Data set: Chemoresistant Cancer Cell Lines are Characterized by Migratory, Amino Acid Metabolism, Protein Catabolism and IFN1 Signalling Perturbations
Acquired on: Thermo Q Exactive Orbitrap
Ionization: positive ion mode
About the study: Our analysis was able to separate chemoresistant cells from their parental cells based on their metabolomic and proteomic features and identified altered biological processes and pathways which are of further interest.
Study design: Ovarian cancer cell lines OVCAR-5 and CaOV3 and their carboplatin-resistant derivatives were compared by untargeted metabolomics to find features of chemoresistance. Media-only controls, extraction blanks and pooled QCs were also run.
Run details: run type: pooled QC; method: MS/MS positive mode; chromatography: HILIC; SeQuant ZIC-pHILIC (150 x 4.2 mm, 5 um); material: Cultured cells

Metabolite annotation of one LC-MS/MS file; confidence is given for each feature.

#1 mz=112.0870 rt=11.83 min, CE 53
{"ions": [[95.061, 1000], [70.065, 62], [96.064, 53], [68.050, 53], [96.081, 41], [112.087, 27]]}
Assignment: Ion formula C5H10N3+; adduct and structure open.
Annotated peaks: m/z 68.050 C4H6N+ (loss of CH4N2); m/z 70.065 C4H8N+ (loss of CH2N2); m/z 95.061 C5H7N2+ (loss of NH3); m/z 112.087 precursor

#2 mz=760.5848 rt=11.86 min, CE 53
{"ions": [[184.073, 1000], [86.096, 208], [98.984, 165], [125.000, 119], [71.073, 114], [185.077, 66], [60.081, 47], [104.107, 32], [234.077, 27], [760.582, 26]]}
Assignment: [M+H]+ of PC 34:1, C42H82NO8P (rule-based lipid annotation).
Annotated peaks: m/z 60.081 C3H10N+; m/z 86.096 C5H12N+; m/z 98.984 H4O4P+; m/z 125.000 C2H6O4P+; m/z 184.073 C5H15NO4P+; m/z 760.582 precursor

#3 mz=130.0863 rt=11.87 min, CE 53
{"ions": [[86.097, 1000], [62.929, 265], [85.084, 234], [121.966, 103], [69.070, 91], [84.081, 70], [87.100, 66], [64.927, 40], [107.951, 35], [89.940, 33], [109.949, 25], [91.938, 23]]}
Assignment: Ion formula C6H12NO2+; adduct and structure open.
Annotated peaks: m/z 69.070 C5H9+ (loss of CH3NO2); m/z 84.081 C5H10N+ (loss of CH2O2); m/z 86.097 C5H12N+ (loss of CO2)

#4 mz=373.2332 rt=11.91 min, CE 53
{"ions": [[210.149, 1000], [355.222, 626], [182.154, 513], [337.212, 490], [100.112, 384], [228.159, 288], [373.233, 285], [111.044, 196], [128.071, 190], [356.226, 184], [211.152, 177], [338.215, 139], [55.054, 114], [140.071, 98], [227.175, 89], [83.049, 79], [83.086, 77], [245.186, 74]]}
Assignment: Ion formula C18H33N2O6+; adduct and structure open.
Annotated peaks: m/z 55.054 C4H7+; m/z 83.049 C5H7O+; m/z 83.086 C6H11+; m/z 100.112 C6H14N+; m/z 111.044 C6H7O2+; m/z 128.071 C6H10NO2+; m/z 140.071 C7H10NO2+; m/z 182.154 C11H20NO+ (loss of C7H13NO5); m/z 210.149 C12H20NO2+ (loss of C6H13NO4); m/z 227.175 C12H23N2O2+ (loss of C6H10O4); m/z 228.159 C12H22NO3+ (loss of C6H11NO3); m/z 245.186 C12H25N2O3+ (loss of C6H8O3); m/z 337.212 C18H29N2O4+ (loss of 2 H2O); m/z 355.222 C18H31N2O5+ (loss of H2O); m/z 373.233 precursor

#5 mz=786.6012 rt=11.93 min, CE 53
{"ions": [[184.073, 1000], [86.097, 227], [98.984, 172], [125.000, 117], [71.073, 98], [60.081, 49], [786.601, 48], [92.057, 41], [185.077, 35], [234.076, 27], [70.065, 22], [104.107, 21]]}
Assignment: Fragments are those of a phosphatidylcholine. Mass fits PC 36:2, C44H84NO8P, as [M+H]+.
Annotated peaks: m/z 60.081 C3H10N+; m/z 86.097 C5H12N+; m/z 98.984 H4O4P+; m/z 125.000 C2H6O4P+; m/z 184.073 C5H15NO4P+; m/z 786.601 precursor

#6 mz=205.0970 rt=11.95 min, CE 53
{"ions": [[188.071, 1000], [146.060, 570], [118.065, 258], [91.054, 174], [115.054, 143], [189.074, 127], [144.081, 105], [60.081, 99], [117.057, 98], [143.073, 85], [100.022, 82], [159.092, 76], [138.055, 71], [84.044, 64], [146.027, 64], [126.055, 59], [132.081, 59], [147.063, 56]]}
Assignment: [M+H]+ of C11H12N2O2. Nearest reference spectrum Tryptophan, C(N)(Cc1c[nH]c2ccccc12)C(=O)O; the fit is partial, so an isomer is as likely. (Organoheterocyclic compounds / Indoles and derivatives).
Annotated peaks: m/z 91.054 C7H7+ (loss of C4H6N2O2); m/z 115.054 C9H7+ (loss of C2H6N2O2); m/z 118.065 C8H8N+ (loss of C3H5NO2); m/z 132.081 C9H10N+ (loss of C2H3NO2); m/z 144.081 C10H10N+ (loss of CH3NO2); m/z 146.060 C9H8NO+ (loss of C2H5NO); m/z 159.092 C10H11N2+ (loss of CH2O2); m/z 188.071 C11H10NO2+ (loss of NH3)

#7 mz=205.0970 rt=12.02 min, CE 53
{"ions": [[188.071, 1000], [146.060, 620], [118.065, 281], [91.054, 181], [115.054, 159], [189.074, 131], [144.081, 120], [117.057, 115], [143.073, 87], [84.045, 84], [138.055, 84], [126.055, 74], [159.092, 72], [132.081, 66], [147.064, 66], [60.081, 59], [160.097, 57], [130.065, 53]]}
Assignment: Formula C11H12N2O2, ion [M+H]+. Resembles Tryptophan (C(c1c[nH]c2ccccc12)C(N)C(=O)O) but not peak for peak; possibly an isomer. Compound class: Organoheterocyclic compounds > Indoles and derivatives.
Annotated peaks: m/z 91.054 C7H7+ (loss of C4H6N2O2); m/z 115.054 C9H7+ (loss of C2H6N2O2); m/z 117.057 C8H7N+•; m/z 118.065 C8H8N+ (loss of C3H5NO2); m/z 130.065 C9H8N+ (loss of C2H5NO2); m/z 132.081 C9H10N+ (loss of C2H3NO2); m/z 144.081 C10H10N+ (loss of CH3NO2); m/z 146.060 C9H8NO+ (loss of C2H5NO); m/z 159.092 C10H11N2+ (loss of CH2O2); m/z 188.071 C11H10NO2+ (loss of NH3)

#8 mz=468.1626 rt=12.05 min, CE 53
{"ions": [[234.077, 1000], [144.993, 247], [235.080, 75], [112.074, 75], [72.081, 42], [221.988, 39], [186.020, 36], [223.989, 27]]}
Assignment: No confident match or formula.

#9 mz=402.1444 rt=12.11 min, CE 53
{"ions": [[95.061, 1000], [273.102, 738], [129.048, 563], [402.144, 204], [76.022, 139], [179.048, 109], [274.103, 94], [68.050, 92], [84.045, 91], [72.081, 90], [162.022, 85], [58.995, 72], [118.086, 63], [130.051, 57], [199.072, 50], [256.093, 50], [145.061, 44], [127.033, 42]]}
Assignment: Likely formula C15H23N5O6S ([M+H]+, ion C15H24N5O6S+). Class: Carboxylic acids and derivatives.
Annotated peaks: m/z 58.995 C2H3S+; m/z 68.050 C4H6N+; m/z 72.081 C4H10N+; m/z 76.022 C2H6NS+; m/z 84.045 C4H6NO+; m/z 95.061 C5H7N2+; m/z 118.086 C5H12NO2+; m/z 127.033 C5H7N2S+; m/z 129.048 C5H9N2S+; m/z 145.061 C5H9N2O3+; m/z 162.022 C5H8NO3S+; m/z 199.072 C8H11N2O4+; m/z 256.093 C10H14N3O5+ (loss of C5H10N2OS); m/z 273.102 C10H17N4O3S+ (loss of C5H7NO3); m/z 402.144 precursor
Candidates for C15H23N5O6S [M+H]+, with the chance of each: Cc1[nH]cnc1CSCC(NC(=O)CCC(N)C(=O)O)C(=O)NCC(=O)O (in silico), p=11%; other, p=89%

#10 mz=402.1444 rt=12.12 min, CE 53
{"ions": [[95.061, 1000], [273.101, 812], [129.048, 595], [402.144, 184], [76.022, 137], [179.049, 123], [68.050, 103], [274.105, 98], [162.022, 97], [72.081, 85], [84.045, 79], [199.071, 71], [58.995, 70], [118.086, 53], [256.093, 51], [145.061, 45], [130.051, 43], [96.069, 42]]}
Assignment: Likely formula C15H23N5O6S ([M+H]+, ion C15H24N5O6S+). Class: Carboxylic acids and derivatives.
Annotated peaks: m/z 58.995 C2H3S+; m/z 68.050 C4H6N+; m/z 72.081 C4H10N+; m/z 76.022 C2H6NS+; m/z 84.045 C4H6NO+; m/z 95.061 C5H7N2+; m/z 118.086 C5H12NO2+; m/z 129.048 C5H9N2S+; m/z 145.061 C5H9N2O3+; m/z 162.022 C5H8NO3S+; m/z 199.071 C8H11N2O4+; m/z 256.093 C10H14N3O5+ (loss of C5H10N2OS); m/z 273.101 C10H17N4O3S+ (loss of C5H7NO3); m/z 402.144 precursor
Candidates for C15H23N5O6S [M+H]+, with the chance of each: Cc1[nH]cnc1CSCC(NC(=O)CCC(N)C(=O)O)C(=O)NCC(=O)O (in silico), p=11%; other, p=89%

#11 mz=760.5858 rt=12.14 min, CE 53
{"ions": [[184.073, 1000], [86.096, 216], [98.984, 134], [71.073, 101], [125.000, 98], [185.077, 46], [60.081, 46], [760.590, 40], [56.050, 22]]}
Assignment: phosphatidylcholine; PC 34:1; C42H82NO8P; [M+H]+.
Annotated peaks: m/z 60.081 C3H10N+; m/z 86.096 C5H12N+; m/z 98.984 H4O4P+; m/z 125.000 C2H6O4P+; m/z 184.073 C5H15NO4P+; m/z 760.590 precursor

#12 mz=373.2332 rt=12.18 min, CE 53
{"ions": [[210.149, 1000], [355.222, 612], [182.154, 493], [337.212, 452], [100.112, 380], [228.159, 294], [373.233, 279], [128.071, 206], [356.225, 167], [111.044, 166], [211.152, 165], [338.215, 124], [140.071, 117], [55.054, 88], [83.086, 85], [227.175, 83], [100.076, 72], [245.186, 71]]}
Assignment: Ion formula C18H33N2O6+; adduct and structure open.
Annotated peaks: m/z 55.054 C4H7+; m/z 83.086 C6H11+; m/z 100.076 C5H10NO+; m/z 100.112 C6H14N+; m/z 111.044 C6H7O2+; m/z 128.071 C6H10NO2+; m/z 140.071 C7H10NO2+; m/z 182.154 C11H20NO+ (loss of C7H13NO5); m/z 210.149 C12H20NO2+ (loss of C6H13NO4); m/z 227.175 C12H23N2O2+ (loss of C6H10O4); m/z 228.159 C12H22NO3+ (loss of C6H11NO3); m/z 245.186 C12H25N2O3+ (loss of C6H8O3); m/z 337.212 C18H29N2O4+ (loss of 2 H2O); m/z 355.222 C18H31N2O5+ (loss of H2O); m/z 373.233 precursor

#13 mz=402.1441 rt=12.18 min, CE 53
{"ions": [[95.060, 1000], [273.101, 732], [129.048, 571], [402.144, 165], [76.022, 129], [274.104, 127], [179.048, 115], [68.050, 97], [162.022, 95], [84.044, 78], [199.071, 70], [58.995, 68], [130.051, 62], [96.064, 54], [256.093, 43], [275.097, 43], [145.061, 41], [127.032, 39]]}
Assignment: Likely formula C15H23N5O6S ([M+H]+, ion C15H24N5O6S+). Class: Carboxylic acids and derivatives.
Annotated peaks: m/z 58.995 C2H3S+; m/z 68.050 C4H6N+; m/z 76.022 C2H6NS+; m/z 84.044 C4H6NO+; m/z 95.060 C5H7N2+; m/z 129.048 C5H9N2S+; m/z 145.061 C5H9N2O3+; m/z 162.022 C5H8NO3S+; m/z 199.071 C8H11N2O4+; m/z 256.093 C10H14N3O5+ (loss of C5H10N2OS); m/z 273.101 C10H17N4O3S+ (loss of C5H7NO3); m/z 402.144 precursor
Candidates for C15H23N5O6S [M+H]+, with the chance of each: Cc1[nH]cnc1CSCC(NC(=O)CCC(N)C(=O)O)C(=O)NCC(=O)O (in silico), p=11%; other, p=89%

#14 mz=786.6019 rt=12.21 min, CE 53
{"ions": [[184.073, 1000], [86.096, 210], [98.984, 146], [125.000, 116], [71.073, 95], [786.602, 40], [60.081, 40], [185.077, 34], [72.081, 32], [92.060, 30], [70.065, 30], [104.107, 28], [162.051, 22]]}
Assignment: [M+H]+ of PC 36:2, C44H84NO8P (rule-based lipid annotation).
Annotated peaks: m/z 60.081 C3H10N+; m/z 86.096 C5H12N+; m/z 98.984 H4O4P+; m/z 125.000 C2H6O4P+; m/z 184.073 C5H15NO4P+; m/z 786.602 precursor

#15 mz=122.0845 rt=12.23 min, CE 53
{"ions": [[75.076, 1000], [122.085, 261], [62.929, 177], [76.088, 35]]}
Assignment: Unknown.

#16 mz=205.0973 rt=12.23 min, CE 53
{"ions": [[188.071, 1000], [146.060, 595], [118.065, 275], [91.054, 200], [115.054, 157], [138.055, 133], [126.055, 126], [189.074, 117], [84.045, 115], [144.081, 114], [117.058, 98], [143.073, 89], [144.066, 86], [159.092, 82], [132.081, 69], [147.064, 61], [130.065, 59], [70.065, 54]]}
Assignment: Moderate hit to Tryptophan, c1cccc2c(CC(N)C(=O)O)c[nH]c12; C11H12N2O2 as [M+H]+. The formula is firmer than the structure. Belongs to Organoheterocyclic compounds / Indoles and derivatives.
Annotated peaks: m/z 91.054 C7H7+ (loss of C4H6N2O2); m/z 115.054 C9H7+ (loss of C2H6N2O2); m/z 118.065 C8H8N+ (loss of C3H5NO2); m/z 130.065 C9H8N+ (loss of C2H5NO2); m/z 132.081 C9H10N+ (loss of C2H3NO2); m/z 144.081 C10H10N+ (loss of CH3NO2); m/z 146.060 C9H8NO+ (loss of C2H5NO); m/z 159.092 C10H11N2+ (loss of CH2O2); m/z 188.071 C11H10NO2+ (loss of NH3)

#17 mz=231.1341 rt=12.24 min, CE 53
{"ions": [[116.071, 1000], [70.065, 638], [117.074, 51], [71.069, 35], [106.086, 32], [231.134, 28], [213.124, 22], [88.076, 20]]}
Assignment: Ion formula C10H19N2O4+; adduct and structure open. Class: Carboxylic acids and derivatives.
Annotated peaks: m/z 70.065 C4H8N+ (loss of C6H11NO4); m/z 116.071 C5H10NO2+ (loss of C5H9NO2); m/z 231.134 precursor

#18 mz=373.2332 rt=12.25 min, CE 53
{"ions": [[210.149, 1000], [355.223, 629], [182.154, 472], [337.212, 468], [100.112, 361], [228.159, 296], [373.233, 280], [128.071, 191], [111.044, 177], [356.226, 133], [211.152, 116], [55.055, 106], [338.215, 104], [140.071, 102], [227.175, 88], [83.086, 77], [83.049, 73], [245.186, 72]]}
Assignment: Ion formula C18H33N2O6+; adduct and structure open.
Annotated peaks: m/z 55.055 C4H7+; m/z 83.049 C5H7O+; m/z 83.086 C6H11+; m/z 100.112 C6H14N+; m/z 111.044 C6H7O2+; m/z 128.071 C6H10NO2+; m/z 140.071 C7H10NO2+; m/z 182.154 C11H20NO+ (loss of C7H13NO5); m/z 210.149 C12H20NO2+ (loss of C6H13NO4); m/z 227.175 C12H23N2O2+ (loss of C6H10O4); m/z 228.159 C12H22NO3+ (loss of C6H11NO3); m/z 245.186 C12H25N2O3+ (loss of C6H8O3); m/z 337.212 C18H29N2O4+ (loss of 2 H2O); m/z 355.223 C18H31N2O5+ (loss of H2O); m/z 373.233 precursor

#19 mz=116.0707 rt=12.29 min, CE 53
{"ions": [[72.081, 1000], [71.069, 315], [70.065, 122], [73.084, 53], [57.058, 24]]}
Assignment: Ion formula C5H10NO2+; adduct and structure open. May be an in-source fragment.
Annotated peaks: m/z 70.065 C4H8N+ (loss of CH2O2); m/z 72.081 C4H10N+ (loss of CO2)

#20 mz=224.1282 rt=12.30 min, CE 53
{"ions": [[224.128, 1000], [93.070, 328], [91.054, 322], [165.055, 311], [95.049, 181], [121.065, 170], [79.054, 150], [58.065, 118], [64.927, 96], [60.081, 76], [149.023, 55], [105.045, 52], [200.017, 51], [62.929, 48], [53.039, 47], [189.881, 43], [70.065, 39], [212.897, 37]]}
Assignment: Ion formula C12H18NO3+; adduct and structure open.
Annotated peaks: m/z 53.039 C4H5+ (loss of C8H13NO3); m/z 58.065 C3H8N+ (loss of C9H10O3); m/z 60.081 C3H10N+ (loss of C9H8O3); m/z 70.065 C4H8N+ (loss of C8H10O3); m/z 79.054 C6H7+ (loss of C6H11NO3); m/z 91.054 C7H7+ (loss of C5H11NO3); m/z 93.070 C7H9+ (loss of C5H9NO3); m/z 95.049 C6H7O+ (loss of C6H11NO2); m/z 121.065 C8H9O+ (loss of C4H9NO2); m/z 165.055 C9H9O3+ (loss of C3H9N); m/z 224.128 precursor
Candidates for C12H18NO3 [M]+, with the chance of each: tyrosine betaine, C[N+](C)(C)C(Cc1ccc(O)cc1)C(=O)O, p=10%; C[N+](C)(C)CC(OC(=O)O)c1ccccc1 (in silico), p=5%; other, p=85%

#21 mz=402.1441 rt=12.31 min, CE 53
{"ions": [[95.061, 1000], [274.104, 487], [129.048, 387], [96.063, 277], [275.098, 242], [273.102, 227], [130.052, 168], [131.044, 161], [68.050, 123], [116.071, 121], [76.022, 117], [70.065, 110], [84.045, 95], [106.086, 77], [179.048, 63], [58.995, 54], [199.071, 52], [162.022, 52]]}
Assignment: Likely formula C15H23N5O6S ([M+H]+, ion C15H24N5O6S+). Class: Carboxylic acids and derivatives.
Annotated peaks: m/z 58.995 C2H3S+; m/z 68.050 C4H6N+; m/z 70.065 C4H8N+; m/z 76.022 C2H6NS+; m/z 84.045 C4H6NO+; m/z 95.061 C5H7N2+; m/z 106.086 C4H12NO2+; m/z 116.071 C5H10NO2+; m/z 129.048 C5H9N2S+; m/z 162.022 C5H8NO3S+; m/z 179.048 C5H11N2O3S+; m/z 199.071 C8H11N2O4+; m/z 273.102 C10H17N4O3S+ (loss of C5H7NO3); m/z 274.104 C10H16N3O6+ (loss of C5H8N2S)
Candidates for C15H23N5O6S [M+H]+, with the chance of each: Cc1[nH]cnc1CSCC(NC(=O)CCC(N)C(=O)O)C(=O)NCC(=O)O (in silico), p=11%; other, p=89%

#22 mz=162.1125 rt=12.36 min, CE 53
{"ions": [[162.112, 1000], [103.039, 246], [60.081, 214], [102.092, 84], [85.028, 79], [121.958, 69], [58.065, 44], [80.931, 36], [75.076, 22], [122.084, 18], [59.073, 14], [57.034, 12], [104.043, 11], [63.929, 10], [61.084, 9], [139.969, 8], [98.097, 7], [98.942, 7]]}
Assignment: Ion formula C7H16NO3+; adduct and structure open. Class: Organonitrogen compounds.
Annotated peaks: m/z 57.034 C3H5O+ (loss of C4H11NO2); m/z 58.065 C3H8N+ (loss of C4H8O3); m/z 60.081 C3H10N+ (loss of C4H6O3); m/z 85.028 C4H5O2+ (loss of C3H11NO); m/z 102.092 C5H12NO+ (loss of C2H4O2); m/z 103.039 C4H7O3+ (loss of C3H9N); m/z 162.112 precursor

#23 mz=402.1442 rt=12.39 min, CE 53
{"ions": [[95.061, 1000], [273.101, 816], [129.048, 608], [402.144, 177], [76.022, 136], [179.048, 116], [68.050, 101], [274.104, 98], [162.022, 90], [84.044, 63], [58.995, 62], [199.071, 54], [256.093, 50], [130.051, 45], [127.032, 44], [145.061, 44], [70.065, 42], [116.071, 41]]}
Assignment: Likely formula C15H23N5O6S ([M+H]+, ion C15H24N5O6S+). Class: Carboxylic acids and derivatives.
Annotated peaks: m/z 58.995 C2H3S+; m/z 68.050 C4H6N+; m/z 70.065 C4H8N+; m/z 76.022 C2H6NS+; m/z 84.044 C4H6NO+; m/z 95.061 C5H7N2+; m/z 116.071 C5H10NO2+; m/z 127.032 C5H7N2S+; m/z 129.048 C5H9N2S+; m/z 145.061 C5H9N2O3+; m/z 162.022 C5H8NO3S+; m/z 179.048 C5H11N2O3S+; m/z 199.071 C8H11N2O4+; m/z 256.093 C10H14N3O5+ (loss of C5H10N2OS); m/z 273.101 C10H17N4O3S+ (loss of C5H7NO3); m/z 402.144 precursor
Candidates for C15H23N5O6S [M+H]+, with the chance of each: Cc1[nH]cnc1CSCC(NC(=O)CCC(N)C(=O)O)C(=O)NCC(=O)O (in silico), p=11%; other, p=89%

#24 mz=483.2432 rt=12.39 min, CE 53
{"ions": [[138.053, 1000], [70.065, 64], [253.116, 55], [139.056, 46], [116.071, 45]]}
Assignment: Not annotated.

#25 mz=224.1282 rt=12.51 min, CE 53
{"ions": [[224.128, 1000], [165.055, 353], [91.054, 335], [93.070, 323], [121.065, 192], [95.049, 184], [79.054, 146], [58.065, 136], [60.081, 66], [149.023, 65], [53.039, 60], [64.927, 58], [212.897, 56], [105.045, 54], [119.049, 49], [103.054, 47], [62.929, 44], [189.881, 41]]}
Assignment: Ion formula C12H18NO3+; adduct and structure open.
Annotated peaks: m/z 53.039 C4H5+ (loss of C8H13NO3); m/z 58.065 C3H8N+ (loss of C9H10O3); m/z 60.081 C3H10N+ (loss of C9H8O3); m/z 79.054 C6H7+ (loss of C6H11NO3); m/z 91.054 C7H7+ (loss of C5H11NO3); m/z 93.070 C7H9+ (loss of C5H9NO3); m/z 95.049 C6H7O+ (loss of C6H11NO2); m/z 103.054 C8H7+ (loss of C4H11NO3); m/z 119.049 C8H7O+ (loss of C4H11NO2); m/z 121.065 C8H9O+ (loss of C4H9NO2); m/z 165.055 C9H9O3+ (loss of C3H9N); m/z 224.128 precursor
Candidates for C12H18NO3 [M]+, with the chance of each: tyrosine betaine, C[N+](C)(C)C(Cc1ccc(O)cc1)C(=O)O, p=10%; C[N+](C)(C)CC(OC(=O)O)c1ccccc1 (in silico), p=5%; other, p=85%

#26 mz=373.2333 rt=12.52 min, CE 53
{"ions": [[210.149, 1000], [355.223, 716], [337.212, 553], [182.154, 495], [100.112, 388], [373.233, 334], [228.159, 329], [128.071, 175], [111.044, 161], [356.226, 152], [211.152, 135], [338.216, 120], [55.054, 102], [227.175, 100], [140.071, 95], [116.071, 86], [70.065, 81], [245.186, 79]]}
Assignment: Ion formula C18H33N2O6+; adduct and structure open.
Annotated peaks: m/z 55.054 C4H7+; m/z 70.065 C4H8N+; m/z 100.112 C6H14N+; m/z 111.044 C6H7O2+; m/z 116.071 C5H10NO2+; m/z 128.071 C6H10NO2+; m/z 140.071 C7H10NO2+; m/z 182.154 C11H20NO+ (loss of C7H13NO5); m/z 210.149 C12H20NO2+ (loss of C6H13NO4); m/z 227.175 C12H23N2O2+ (loss of C6H10O4); m/z 228.159 C12H22NO3+ (loss of C6H11NO3); m/z 245.186 C12H25N2O3+ (loss of C6H8O3); m/z 337.212 C18H29N2O4+ (loss of 2 H2O); m/z 355.223 C18H31N2O5+ (loss of H2O); m/z 373.233 precursor

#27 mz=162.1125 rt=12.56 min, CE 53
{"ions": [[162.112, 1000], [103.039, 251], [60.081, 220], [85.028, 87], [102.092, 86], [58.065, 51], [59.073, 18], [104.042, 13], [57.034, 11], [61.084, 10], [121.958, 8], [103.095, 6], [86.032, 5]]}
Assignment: Ion formula C7H16NO3+; adduct and structure open. Class: Organonitrogen compounds.
Annotated peaks: m/z 57.034 C3H5O+ (loss of C4H11NO2); m/z 58.065 C3H8N+ (loss of C4H8O3); m/z 60.081 C3H10N+ (loss of C4H6O3); m/z 85.028 C4H5O2+ (loss of C3H11NO); m/z 102.092 C5H12NO+ (loss of C2H4O2); m/z 103.039 C4H7O3+ (loss of C3H9N); m/z 162.112 precursor

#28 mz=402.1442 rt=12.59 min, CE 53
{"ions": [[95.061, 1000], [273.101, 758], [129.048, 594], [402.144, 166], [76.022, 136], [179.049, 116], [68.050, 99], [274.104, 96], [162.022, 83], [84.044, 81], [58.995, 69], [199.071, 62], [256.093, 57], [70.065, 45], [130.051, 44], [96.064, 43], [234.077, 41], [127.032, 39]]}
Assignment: Likely formula C15H23N5O6S ([M+H]+, ion C15H24N5O6S+). Class: Carboxylic acids and derivatives.
Annotated peaks: m/z 58.995 C2H3S+; m/z 68.050 C4H6N+; m/z 70.065 C4H8N+; m/z 76.022 C2H6NS+; m/z 84.044 C4H6NO+; m/z 95.061 C5H7N2+; m/z 129.048 C5H9N2S+; m/z 162.022 C5H8NO3S+; m/z 199.071 C8H11N2O4+; m/z 256.093 C10H14N3O5+ (loss of C5H10N2OS); m/z 273.101 C10H17N4O3S+ (loss of C5H7NO3); m/z 402.144 precursor
Candidates for C15H23N5O6S [M+H]+, with the chance of each: Cc1[nH]cnc1CSCC(NC(=O)CCC(N)C(=O)O)C(=O)NCC(=O)O (in silico), p=11%; other, p=89%

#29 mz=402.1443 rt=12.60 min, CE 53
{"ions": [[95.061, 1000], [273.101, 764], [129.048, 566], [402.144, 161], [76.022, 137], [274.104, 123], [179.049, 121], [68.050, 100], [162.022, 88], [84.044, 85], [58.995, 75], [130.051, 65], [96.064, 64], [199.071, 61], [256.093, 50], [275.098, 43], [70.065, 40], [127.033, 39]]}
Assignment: Likely formula C15H23N5O6S ([M+H]+, ion C15H24N5O6S+). Class: Carboxylic acids and derivatives.
Annotated peaks: m/z 58.995 C2H3S+; m/z 68.050 C4H6N+; m/z 76.022 C2H6NS+; m/z 84.044 C4H6NO+; m/z 95.061 C5H7N2+; m/z 129.048 C5H9N2S+; m/z 162.022 C5H8NO3S+; m/z 199.071 C8H11N2O4+; m/z 256.093 C10H14N3O5+ (loss of C5H10N2OS); m/z 273.101 C10H17N4O3S+ (loss of C5H7NO3); m/z 275.098 C9H15N4O6+ (loss of C6H9NS); m/z 402.144 precursor
Candidates for C15H23N5O6S [M+H]+, with the chance of each: Cc1[nH]cnc1CSCC(NC(=O)CCC(N)C(=O)O)C(=O)NCC(=O)O (in silico), p=11%; other, p=89%
